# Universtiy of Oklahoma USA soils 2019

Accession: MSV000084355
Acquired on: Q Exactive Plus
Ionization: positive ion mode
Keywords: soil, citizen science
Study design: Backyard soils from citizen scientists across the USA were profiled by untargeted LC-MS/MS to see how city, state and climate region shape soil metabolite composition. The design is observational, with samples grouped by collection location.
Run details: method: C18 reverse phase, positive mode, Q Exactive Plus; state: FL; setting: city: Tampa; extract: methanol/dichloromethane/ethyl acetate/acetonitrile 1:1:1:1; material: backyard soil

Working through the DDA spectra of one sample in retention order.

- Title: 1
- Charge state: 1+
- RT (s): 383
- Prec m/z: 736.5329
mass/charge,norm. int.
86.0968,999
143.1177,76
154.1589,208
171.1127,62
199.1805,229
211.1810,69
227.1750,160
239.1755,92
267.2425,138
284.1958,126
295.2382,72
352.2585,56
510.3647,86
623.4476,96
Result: Ion C38H70N7O7+, likely [M+H]+ of C38H69N7O7; structure open.
Peaks: 86.0968 C5H12N+; 143.1177 C7H15N2O+; 154.1589 C10H20N+; 171.1127 C8H15N2O2+; 199.1805 C11H23N2O+; 211.1810 C12H23N2O+; 227.1750 C12H23N2O2+; 239.1755 C13H23N2O2+; 295.2382 C17H31N2O2+; 623.4476 C32H59N6O6+

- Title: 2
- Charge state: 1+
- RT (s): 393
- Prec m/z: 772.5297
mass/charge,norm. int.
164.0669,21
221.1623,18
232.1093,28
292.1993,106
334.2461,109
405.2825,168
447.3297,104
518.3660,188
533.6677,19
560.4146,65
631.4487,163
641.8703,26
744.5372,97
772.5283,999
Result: Ion C39H71N7NaO7+, likely [M+Na]+ of C39H71N7O7; structure open. Class: Carboxylic acids and derivatives. This ion alone may not settle the call.
Peaks: 164.0669 C4H10N3O4+; 744.5372 C38H71N7NaO6+ (CO lost); 772.5283 C39H71N7NaO7+ precursor

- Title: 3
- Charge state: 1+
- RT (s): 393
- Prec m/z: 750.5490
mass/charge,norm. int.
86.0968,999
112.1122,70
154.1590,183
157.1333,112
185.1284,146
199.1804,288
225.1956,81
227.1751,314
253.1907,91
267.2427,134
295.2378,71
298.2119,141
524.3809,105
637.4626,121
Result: Ion C39H72N7O7+, likely [M+H]+ of C39H71N7O7; structure open. Class: Carboxylic acids and derivatives.
Chance of each structure for C39H71N7O7 [M+H]+: CC(C)CC1NC(=O)C(C)NC(=O)C(CC(C)C)NC(=O)C(CC(C)C)NC(=O)C(CC(C)C)NC(=O)C(CC(C)C)NC(=O)C(CC(C)C)NC1=O (in silico) (13%); not listed (87%)
Peaks: 86.0968 C5H12N+; 112.1122 C7H14N+; 154.1590 C10H20N+; 157.1333 C8H17N2O+; 185.1284 C9H17N2O2+; 199.1804 C11H23N2O+; 225.1956 C13H25N2O+; 227.1751 C12H23N2O2+; 253.1907 C14H25N2O2+; 267.2427 C16H31N2O+; 295.2378 C17H31N2O2+; 637.4626 C33H61N6O6+

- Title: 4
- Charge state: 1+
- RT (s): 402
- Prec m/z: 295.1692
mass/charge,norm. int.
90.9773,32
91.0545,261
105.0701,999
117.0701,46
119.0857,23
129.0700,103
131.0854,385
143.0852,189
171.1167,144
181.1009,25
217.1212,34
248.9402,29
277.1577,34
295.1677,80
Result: Composition C20H23O2+; not identified further.
Peaks: 91.0545 C7H7+; 105.0701 C8H9+; 117.0701 C9H9+; 129.0700 C10H9+; 131.0854 C10H11+; 143.0852 C11H11+; 171.1167 C13H15+; 295.1677 C20H23O2+ precursor

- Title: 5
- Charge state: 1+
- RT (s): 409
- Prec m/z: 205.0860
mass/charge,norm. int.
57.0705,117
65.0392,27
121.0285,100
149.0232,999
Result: Ion C12H13O3+, likely [M+H]+ of C12H12O3; structure open.
Chance of each structure for C12H14O4 [M+H-H2O]+: Monobutyl phthalate, CCCCOC(=O)c1ccccc1C(=O)O (16%); not listed (84%)
Peaks: 57.0705 C4H9+; 121.0285 C7H5O2+ (C5H8O lost); 149.0232 C8H5O3+ (C4H8 lost)

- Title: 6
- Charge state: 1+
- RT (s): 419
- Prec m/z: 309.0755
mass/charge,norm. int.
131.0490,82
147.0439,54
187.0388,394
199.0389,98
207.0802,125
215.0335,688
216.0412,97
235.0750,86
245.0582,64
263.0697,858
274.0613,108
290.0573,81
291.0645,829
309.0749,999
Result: Ion C18H13O5+, likely [M+H]+ of C18H12O5; structure open.
Peaks: 131.0490 C9H7O+; 147.0439 C9H7O2+; 187.0388 C11H7O3+; 199.0389 C12H7O3+; 207.0802 C15H11O+; 215.0335 C12H7O4+ (C6H6O lost); 216.0412 C12H8O4+•; 235.0750 C16H11O2+ (C2H2O3 lost); 263.0697 C17H11O3+ (CH2O2 lost); 291.0645 C18H11O4+ (H2O lost); 309.0749 C18H13O5+ precursor

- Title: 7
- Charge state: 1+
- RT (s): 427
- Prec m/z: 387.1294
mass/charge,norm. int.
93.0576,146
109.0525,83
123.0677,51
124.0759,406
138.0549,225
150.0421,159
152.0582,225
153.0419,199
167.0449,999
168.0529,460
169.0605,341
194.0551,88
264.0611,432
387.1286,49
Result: Ion C18H19N4O6+, likely [M+H]+ of C18H18N4O6; structure open.
Chance of each structure for C18H18N4O6 [M+H]+: COc1cc([N+](=O)[O-])ccc1N=NC(C(C)=O)C(=O)Nc1ccccc1OC (49%); COc1ccc(N=NC(C(C)=O)C(=O)Nc2ccccc2OC)c([N+](=O)[O-])c1 (18%); not listed (33%)
Peaks: 93.0576 C6H7N+•; 124.0759 C7H10NO+; 138.0549 C7H8NO2+; 150.0421 C7H6N2O2+•; 152.0582 C7H8N2O2+•; 153.0419 C5H5N4O2+; 167.0449 C7H7N2O3+; 168.0529 C7H8N2O3+•; 169.0605 C7H9N2O3+; 264.0611 C11H10N3O5+; 387.1286 C18H19N4O6+ precursor

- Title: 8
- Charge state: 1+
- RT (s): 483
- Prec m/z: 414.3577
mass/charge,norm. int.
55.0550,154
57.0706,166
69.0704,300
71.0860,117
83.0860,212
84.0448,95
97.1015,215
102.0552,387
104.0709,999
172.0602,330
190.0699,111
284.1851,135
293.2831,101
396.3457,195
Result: Composition C24H48NO4+; not identified further. Class: Carboxylic acids and derivatives.
Peaks: 55.0550 C4H7+; 57.0706 C4H9+; 69.0704 C5H9+; 71.0860 C5H11+; 83.0860 C6H11+; 84.0448 C4H6NO+; 97.1015 C7H13+; 102.0552 C4H8NO2+; 104.0709 C4H10NO2+; 293.2831 C20H37O+; 396.3457 C24H46NO3+ (H2O lost)
